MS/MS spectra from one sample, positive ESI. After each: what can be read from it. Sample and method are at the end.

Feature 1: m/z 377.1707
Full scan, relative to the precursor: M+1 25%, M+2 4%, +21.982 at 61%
over 60%: 192.1019 [C11H14NO2+]. 25 to 60%: 377.1714 [C19H25N2O6+ precursor] 359.1599 [C19H23N2O5+ loss of H2O] 186.0761 [C8H12NO4+]. 5 to 25%: 164.1069 [C10H14NO+] 328.1174 [C18H18NO5+ loss of CH7NO] 327.1352 84.0807 [C5H10N+] 285.1237 [C16H17N2O3+ loss of C3H8O3] 313.1178 [C17H17N2O4+ loss of C2H8O2] 331.1664 124.0757 [C7H10NO+] 296.0909 [C17H14NO4+ loss of C2H11NO2] 122.0236 [C6H4NO2+] 154.0498 [C7H8NO3+] 267.1125 [C16H15N2O2+] 299.1392 [C17H19N2O3+ loss of C2H6O3] 248.1646 [C15H22NO2+].
Assignment: Likely formula C19H24N2O6 ([M+H]+, ion C19H25N2O6+). RT = 180 s CE 30.

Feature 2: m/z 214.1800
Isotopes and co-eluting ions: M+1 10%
over 60%: 97.0647 [C6H9O+] 214.1798 [C12H24NO2+ precursor] 71.0491 [C4H7O+] 81.0698 [C6H9+] 195.1379. 25 to 60%: 97.1011 [C7H13+] 95.0854 [C7H11+] 83.0855 [C6H11+] 55.0543 [C4H7+] 125.0961 [C8H13O+ loss of C4H11NO] 161.1325 [C12H17+ loss of 2 H2O + NH3] 67.0542 [C5H7+] 93.0698 [C7H9+] 69.0699 [C5H9+] 196.1410 107.0855 [C8H11+]. 5 to 25%: 135.1167 [C10H15+ loss of C2H9NO2] 109.1011 [C8H13+].
Assignment: Composition C12H24NO2+; not identified further. RT = 180 s CE 30.

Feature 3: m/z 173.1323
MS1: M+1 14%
over 60%: 173.1324 [C13H17+ precursor]. 25 to 60%: 131.0856 [C10H11+ loss of C3H6]. 5 to 25%: 145.1013 [C11H13+ loss of C2H4] 158.1090 [C12H14+•] 146.0601 62.0600 57.0699 [C4H9+] 156.1747 44.0495. up to 5%: 71.0856 [C5H11+] 119.0856 [C9H11+ loss of C4H6] 105.0698 [C8H9+ loss of C5H8] 132.0442 144.0934 58.0652 81.0699 [C6H9+ loss of C7H8] 143.0854 [C11H11+ loss of C2H6] 117.0699 [C9H9+ loss of C4H8].
Assignment: Composition C13H17+; not identified further. RT = 181 s CE 30.

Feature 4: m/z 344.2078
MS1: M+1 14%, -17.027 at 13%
over 60%: 344.2083 [C18H26N5O2+ precursor]. 25 to 60%: 136.0618 [C5H6N5+]. 5 to 25%: 167.1067 [C10H15O2+] 172.1333 [C9H18NO2+]. up to 5%: 121.1011 [C9H13+] 154.1227 [C9H16NO+] 124.0757 [C7H10NO+] 212.1646 [C12H22NO2+] 148.0604 84.0808 [C5H10N+] 93.0697 [C7H9+] 209.1539 [C13H21O2+] 231.0213 325.1103 137.0591 [C8H9O2+] 130.0499 313.1100 149.0963 [C10H13O+].
Assignment: Formula C18H25N5O2 ([M+H]+), rings plus double bonds: 9. No structure assigned. RT = 182 s CE 30.

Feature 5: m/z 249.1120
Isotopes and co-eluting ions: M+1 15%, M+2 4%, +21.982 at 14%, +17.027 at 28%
over 60%: 249.1124 [C14H17O4+ precursor]. 5 to 25%: 159.0804 [C11H11O+ loss of C3H6O3] 187.0753 [C12H11O2+ loss of C2H6O2] 226.9638 189.0913 [C12H13O2+ loss of C2H4O2] 231.1020 [C14H15O3+ loss of H2O] 204.0783 [C12H12O3+•] 131.0856 [C10H11+] 161.0960 [C11H13O+ loss of C3H4O3]. up to 5%: 129.0699 [C10H9+] 134.0961 171.0799 [C12H11O+ loss of C2H6O3] 157.0645 [C11H9O+ loss of C3H8O3] 216.0781 [C13H12O3+•] 145.0647 [C10H9O+] 221.1175 [C13H17O3+ loss of CO] 207.1380 147.0443 [C9H7O2+].
Assignment: Composition C14H17O4+; not identified further. RT = 183 s CE 30.

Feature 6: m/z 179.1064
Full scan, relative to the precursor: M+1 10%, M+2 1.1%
over 60%: 179.1066 [C11H15O2+ precursor]. 25 to 60%: 133.1012 [C10H13+ loss of CH2O2]. 5 to 25%: 161.0961 [C11H13O+ loss of H2O] 107.0855 [C8H11+ loss of C3H4O2] 93.0698 [C7H9+ loss of C4H6O2] 147.0443 105.0698 [C8H9+ loss of C3H6O2]. up to 5%: 119.0854 [C9H11+ loss of C2H4O2] 135.1167 [C10H15+ loss of CO2] 121.0646 [C8H9O+ loss of C3H6O] 119.0491 [C8H7O+ loss of C3H8O] 91.0541 [C7H7+ loss of C4H8O2] 137.0595 [C8H9O2+ loss of C3H6] 151.1118 [C10H15O+ loss of CO] 95.0491 [C6H7O+ loss of C5H8O] 161.0603 161.1325 123.0442 [C7H7O2+ loss of C4H8].
Assignment: Composition C11H15O2+; not identified further. RT = 183 s CE 30.

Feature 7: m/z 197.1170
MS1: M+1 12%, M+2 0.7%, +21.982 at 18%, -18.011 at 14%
over 60%: 197.1172 [C11H17O3+ precursor] 179.1066 [C11H15O2+ loss of H2O]. 25 to 60%: 135.1169 [C10H15+ loss of CH2O3] 107.0855 [C8H11+ loss of C3H6O3] 180.1102. 5 to 25%: 133.1012 [C10H13+ loss of CH2O2 + H2O] 161.0961 [C11H13O+ loss of 2 H2O] 136.1202 93.0698 [C7H9+] 162.0996 134.1046 108.0888. up to 5%: 151.1119 [C10H15O+ loss of CH2O2] 121.0647 [C8H9O+ loss of C3H8O2] 137.0962 [C9H13O+ loss of C2H4O2] 105.0698 [C8H9+ loss of C3H8O3].
Assignment: Loliolide, C11H16O3, [M+H]+, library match (level 2). SMILES CC1(C)CC(O)CC2(C)OC(=O)C=C12. RT = 183 s CE 30.

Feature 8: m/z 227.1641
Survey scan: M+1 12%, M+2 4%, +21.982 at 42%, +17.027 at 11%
over 60%: 227.1644 [C13H23O3+ precursor]. 25 to 60%: 209.1536 [C13H21O2+ loss of H2O] 121.1012 [C9H13+] 107.0855 [C8H11+] 71.0491 [C4H7O+] 167.0702 81.0698 [C6H9+]. 5 to 25%: 95.0855 [C7H11+] 97.0648 [C6H9O+] 191.1431 [C13H19O+ loss of 2 H2O] 93.0698 [C7H9+] 125.0960 [C8H13O+] 69.0699 [C5H9+] 97.1011 [C7H13+] 173.1324 [C13H17+ loss of 3 H2O] 139.1118 [C9H15O+ loss of C4H8O2] 109.1011 [C8H13+] 163.1482 [C12H19+ loss of CH2O2 + H2O].
Assignment: Composition C13H23O3+; not identified further. RT = 184 s CE 30.

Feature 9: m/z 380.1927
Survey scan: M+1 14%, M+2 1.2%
over 60%: 152.0567 [C5H6N5O+]. 25 to 60%: 380.1923 [C17H26N5O5+ precursor]. 5 to 25%: 362.1825 [C17H24N5O4+ loss of H2O] 136.0618 [C5H6N5+]. up to 5%: 211.1330.
Assignment: Best ion formula, uncertain: C17H26N5O5+. RT = 184 s CE 30.

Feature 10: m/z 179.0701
over 60%: 179.0703 [C10H11O3+ precursor]. 25 to 60%: 147.0441 [C9H7O2+ loss of CH4O] 161.0596 [C10H9O2+ loss of H2O]. 5 to 25%: 55.0179 [C3H3O+] 133.1011 119.0491 [C8H7O+ loss of C2H4O2] 161.0959 133.0649 [C9H9O+ loss of CH2O2] 107.0855 105.0698 [C8H9+ loss of C2H2O3] 137.0596 [C8H9O2+ loss of C2H2O] 91.0542 [C7H7+ loss of C3H4O3] 119.0853. up to 5%: 93.0698 [C7H9+ loss of C3H2O3] 95.0491 [C6H7O+ loss of C4H4O2] 123.0441 [C7H7O2+ loss of C3H4O] 84.0807 161.1320.
Assignment: Formula C10H10O3, ion [M+H]+. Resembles Coniferyl aldehyde (COc1cc(C=CC=O)ccc1O) but not peak for peak; possibly an isomer. RT = 185 s CE 30.

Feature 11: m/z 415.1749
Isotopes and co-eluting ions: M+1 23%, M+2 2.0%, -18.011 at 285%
over 60%: 415.1749 [C23H27O7+ precursor] 219.1014 [C13H15O3+] 397.1657 [C23H25O6+ loss of H2O]. 25 to 60%: 137.0597 [C8H9O2+] 273.1125 [C16H17O4+] 167.0703 [C9H11O3+] 189.0909 [C12H13O2+] 181.0497 [C9H9O4+]. 5 to 25%: 387.1441 [C21H23O7+ loss of C2H4] 243.1015 [C15H15O3+] 201.0907 [C13H13O2+] 326.1149 [C19H18O5+•] 86.0965 152.0570 201.0549 [C12H9O3+] 161.0597 [C10H9O2+] 233.0808 [C13H13O4+] 195.0652 [C10H11O4+].
Assignment: Precursor ion composition C23H27O7+; no structure assigned. RT = 186 s CE 30.

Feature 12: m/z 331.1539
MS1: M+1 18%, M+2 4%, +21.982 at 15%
over 60%: 151.0753 [C9H11O2+] 165.0909 [C10H13O2+] 175.0753 [C11H11O2+]. 25 to 60%: 285.1121 [C17H17O4+ loss of C2H6O] 149.0596 [C9H9O2+] 241.0861 [C15H13O3+ loss of C4H10O2]. 5 to 25%: 287.1281 [C17H19O4+ loss of C2H4O] 313.1463 88.0392 147.0441 [C9H7O2+] 137.0596 [C8H9O2+] 269.0816 [C16H13O4+ loss of C3H10O] 164.0836 [C10H12O2+•] 144.1018 267.1013 [C17H15O3+ loss of C2H8O2] 157.0648 [C11H9O+] 267.1377 [C18H19O2+ loss of CH2O2 + H2O] 123.0439 [C7H7O2+].
Assignment: Best ion formula, uncertain: C19H23O5+. RT = 187 s CE 30.

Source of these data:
Sample origin: Medicago sativa (alfalfa silage)
Acquired on: Thermo Orbitrap Exploris 120
Study design: Alfalfa silage was prepared with or without a Lactiplantibacillus plantarum BX62 inoculant and analysed by untargeted metabolomics. The study asks whether inoculation changes silage flavonoid content, which is linked to higher milk fat in goats fed the silage.
Material: alfalfa silage
Treatment: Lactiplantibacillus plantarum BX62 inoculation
Method: positive mode
Sample metadata: sample source: BX62 Silage; factor: BX62 inoculation
Study: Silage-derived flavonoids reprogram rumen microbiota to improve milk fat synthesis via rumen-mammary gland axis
